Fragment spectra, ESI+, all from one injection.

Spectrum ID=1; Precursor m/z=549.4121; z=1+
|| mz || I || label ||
|| 109.101 || 2 || C8H13+ ||
|| 127.110 || 11 || C8H15O+ ||
|| 155.142 || 15 || C10H19O+ ||
|| 183.173 || 2 || C12H23O+ ||
|| 327.253 || 4 || C19H35O4+ ||
|| 355.284 || 35 || C21H39O4+ ||
|| 356.285 || 8 ||  ||
|| 377.265 || 18 || C21H38NaO4+ ||
|| 378.269 || 4 ||  ||
|| 383.315 || 22 || C23H43O4+ ||
|| 384.319 || 8 ||  ||
|| 405.297 || 10 || C23H42NaO4+ ||
|| 406.298 || 3 ||  ||
|| 549.411 || 100 || C31H58NaO6+ (precursor) ||
Ion C31H58NaO6+, likely [M+Na]+ of C31H58O6; structure open. Estimated probability 0.99. RT = 11.2 min

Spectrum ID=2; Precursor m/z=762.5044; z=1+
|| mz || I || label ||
|| 120.965 || 42 ||  ||
|| 164.007 || 100 || C2H8NNaO4P+ ||
|| 263.236 || 6 || C18H31O+ ||
|| 439.220 || 13 ||  ||
|| 599.504 || 56 ||  ||
|| 600.505 || 23 ||  ||
|| 621.485 || 82 ||  ||
|| 622.488 || 36 ||  ||
|| 623.491 || 8 ||  ||
|| 639.495 || 5 ||  ||
|| 719.463 || 51 ||  ||
|| 720.466 || 20 ||  ||
|| 721.469 || 5 ||  ||
|| 762.505 || 78 || C41H74NNaO8P+ (precursor) ||
Ion C41H74NNaO8P+, likely [M+Na]+ of C41H74NO8P; structure open. Likely class: Glycerophospholipids. Estimated probability 0.95. RT = 11.5 min

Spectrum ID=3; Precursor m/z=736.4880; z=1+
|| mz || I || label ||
|| 120.965 || 6 ||  ||
|| 164.007 || 10 || C2H8NNaO4P+ ||
|| 263.237 || 8 || C18H31O+ ||
|| 306.278 || 4 || C20H36NO+ ||
|| 461.202 || 9 ||  ||
|| 573.489 || 6 ||  ||
|| 595.468 || 8 ||  ||
|| 599.503 || 100 ||  ||
|| 600.507 || 19 ||  ||
|| 693.445 || 5 || C37H67NaO8P+ (loss of C2H5N) ||
|| 736.487 || 8 || C39H72NNaO8P+ (precursor) ||
Ion C39H72NNaO8P+, likely [M+Na]+ of C39H72NO8P; structure open. Likely class: Glycerophospholipids. Estimated probability 0.97. RT = 11.9 min

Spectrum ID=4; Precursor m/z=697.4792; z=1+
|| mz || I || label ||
|| 95.085 || 6 || C7H11+ ||
|| 109.101 || 5 || C8H13+ ||
|| 137.131 || 6 ||  ||
|| 149.132 || 10 || C11H17+ ||
|| 263.237 || 22 || C18H31O+ ||
|| 319.262 || 5 || C21H35O2+ ||
|| 337.273 || 16 || C21H37O3+ ||
|| 574.489 || 5 ||  ||
|| 596.468 || 8 ||  ||
|| 597.485 || 12 || C39H65O4+ (loss of H5O4P) ||
|| 598.487 || 6 ||  ||
|| 599.503 || 100 || C39H67O4+ (loss of H3PO4) ||
|| 600.506 || 43 ||  ||
|| 601.509 || 8 ||  ||
Ion C39H70O8P+, likely [M+H]+ of C39H69O8P; structure open. Likely class: Glycerophospholipids. Estimated probability 0.96. RT = 11.9 min

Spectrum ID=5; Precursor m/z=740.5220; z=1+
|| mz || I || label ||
|| 109.099 || 5 ||  ||
|| 263.236 || 8 || C18H31O+ ||
|| 306.278 || 5 || C20H36NO+ ||
|| 337.274 || 6 ||  ||
|| 461.202 || 8 ||  ||
|| 599.503 || 100 || C39H67O4+ ||
|| 600.506 || 46 ||  ||
|| 601.507 || 10 ||  ||
Fragments are those of a phosphatidylethanolamine. Mass fits PE 36:4, C41H74NO8P, as [M+H]+. RT = 12.0 min

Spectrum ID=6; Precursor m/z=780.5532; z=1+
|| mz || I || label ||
|| 184.072 || 100 || C5H15NO4P+ ||
|| 185.075 || 6 ||  ||
|| 780.554 || 12 || C44H79NO8P+ (precursor) ||
Fragments are those of a phosphatidylcholine. Mass fits PC 36:5, C44H78NO8P, as [M+H]+. RT = 12.1 min

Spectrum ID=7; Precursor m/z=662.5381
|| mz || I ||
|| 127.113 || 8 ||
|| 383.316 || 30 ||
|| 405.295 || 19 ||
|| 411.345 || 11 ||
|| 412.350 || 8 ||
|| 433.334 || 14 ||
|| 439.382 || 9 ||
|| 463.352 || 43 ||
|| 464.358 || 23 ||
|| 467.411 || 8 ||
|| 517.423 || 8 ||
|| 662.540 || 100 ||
Unassigned. RT = 12.2 min

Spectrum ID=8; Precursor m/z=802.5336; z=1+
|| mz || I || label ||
|| 86.097 || 6 ||  ||
|| 146.980 || 85 || C2H5NaO4P+ ||
|| 184.074 || 7 || C12H10NO+ ||
|| 597.485 || 31 ||  ||
|| 598.493 || 15 ||  ||
|| 619.471 || 86 || C41H63O4+ ||
|| 620.473 || 43 || C35H68NNaO4P+ ||
|| 621.479 || 9 ||  ||
|| 661.427 || 6 ||  ||
|| 743.462 || 77 ||  ||
|| 744.468 || 33 ||  ||
|| 745.476 || 8 ||  ||
|| 763.424 || 8 ||  ||
|| 802.533 || 100 || C44H78NNaO8P+ (precursor) ||
[M+Na]+ of PC 36:5, C44H78NO8P. Estimated probability 0.98. RT = 12.2 min

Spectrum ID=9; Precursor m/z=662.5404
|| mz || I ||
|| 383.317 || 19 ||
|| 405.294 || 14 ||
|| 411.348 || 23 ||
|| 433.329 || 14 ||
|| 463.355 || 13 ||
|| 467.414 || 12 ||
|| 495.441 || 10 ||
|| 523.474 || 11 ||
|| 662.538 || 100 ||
Not annotated. RT = 12.2 min

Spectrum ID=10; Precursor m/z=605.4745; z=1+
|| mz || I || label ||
|| 95.085 || 2 || C7H11+ ||
|| 127.110 || 7 || C8H15O+ ||
|| 183.173 || 8 || C12H23O+ ||
|| 383.314 || 28 || C23H43O4+ ||
|| 384.317 || 9 ||  ||
|| 405.297 || 14 || C23H42NaO4+ ||
|| 406.302 || 4 ||  ||
|| 411.347 || 4 ||  ||
|| 433.328 || 3 || C25H46NaO4+ ||
|| 439.378 || 13 ||  ||
|| 440.383 || 4 ||  ||
|| 461.358 || 8 || C27H50NaO4+ ||
|| 462.363 || 3 ||  ||
|| 605.475 || 100 || C35H66NaO6+ (precursor) ||
Ion C35H66NaO6+, likely [M+Na]+ of C35H66O6; structure open. Estimated probability 1.00. RT = 12.3 min

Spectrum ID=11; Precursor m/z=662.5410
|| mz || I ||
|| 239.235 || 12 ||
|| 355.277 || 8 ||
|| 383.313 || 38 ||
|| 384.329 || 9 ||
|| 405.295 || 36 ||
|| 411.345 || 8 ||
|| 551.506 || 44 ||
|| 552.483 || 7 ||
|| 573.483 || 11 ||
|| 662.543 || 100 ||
No annotation. RT = 12.4 min

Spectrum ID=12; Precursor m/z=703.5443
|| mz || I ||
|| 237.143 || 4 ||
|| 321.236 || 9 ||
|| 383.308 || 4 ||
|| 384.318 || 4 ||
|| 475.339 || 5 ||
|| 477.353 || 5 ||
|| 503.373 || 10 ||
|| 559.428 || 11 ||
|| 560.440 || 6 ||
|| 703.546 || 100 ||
Not annotated. RT = 12.4 min

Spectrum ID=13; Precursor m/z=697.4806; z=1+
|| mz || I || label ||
|| 81.070 || 4 || C6H9+ ||
|| 95.084 || 6 ||  ||
|| 109.100 || 8 || C8H13+ ||
|| 155.011 || 7 ||  ||
|| 161.130 || 4 ||  ||
|| 263.236 || 16 || C18H31O+ ||
|| 337.272 || 19 || C21H37O3+ ||
|| 338.280 || 8 ||  ||
|| 597.479 || 7 ||  ||
|| 599.503 || 100 || C39H67O4+ (loss of H3PO4) ||
|| 600.509 || 48 ||  ||
|| 601.510 || 11 ||  ||
|| 633.506 || 35 ||  ||
|| 634.508 || 5 ||  ||
Ion C39H70O8P+, likely [M+H]+ of C39H69O8P; structure open. Estimated probability 0.95. RT = 13.1 min

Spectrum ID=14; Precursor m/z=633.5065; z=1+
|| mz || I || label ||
|| 155.143 || 2 || C10H19O+ ||
|| 183.174 || 6 || C12H23O+ ||
|| 383.316 || 6 ||  ||
|| 405.297 || 3 || C23H42NaO4+ ||
|| 411.346 || 20 || C25H47O4+ ||
|| 412.351 || 6 ||  ||
|| 433.328 || 10 || C25H46NaO4+ ||
|| 434.333 || 3 ||  ||
|| 439.377 || 9 || C27H51O4+ ||
|| 440.383 || 3 ||  ||
|| 461.361 || 5 ||  ||
|| 467.409 || 5 || C29H55O4+ ||
|| 489.392 || 2 ||  ||
|| 633.506 || 100 || C37H70NaO6+ (precursor) ||
Ion C37H70NaO6+, likely [M+Na]+ of C37H70O6; structure open. Likely class: Glycerolipids. Estimated probability 0.99. RT = 13.1 min

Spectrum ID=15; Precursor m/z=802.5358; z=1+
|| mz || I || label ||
|| 86.096 || 6 || C5H12N+ ||
|| 146.980 || 76 || C2H5NaO4P+ ||
|| 164.990 || 4 ||  ||
|| 465.237 || 4 ||  ||
|| 597.488 || 31 ||  ||
|| 598.491 || 13 ||  ||
|| 619.470 || 82 ||  ||
|| 620.473 || 37 ||  ||
|| 621.476 || 8 ||  ||
|| 743.462 || 67 || C41H69NaO8P+ (loss of C3H9N) ||
|| 744.466 || 34 || C41H70NaO8P+• ||
|| 745.469 || 8 ||  ||
|| 802.536 || 100 || C44H78NNaO8P+ (precursor) ||
[M+Na]+ of PC 36:5, C44H78NO8P. Estimated probability 0.98. RT = 13.1 min

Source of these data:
Source given for the study: food metagenome
Instrument: maXis
Method: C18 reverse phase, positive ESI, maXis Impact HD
Material: food
Extract: ethanol-water
Project: GFOP - Food - Plate1-26;28
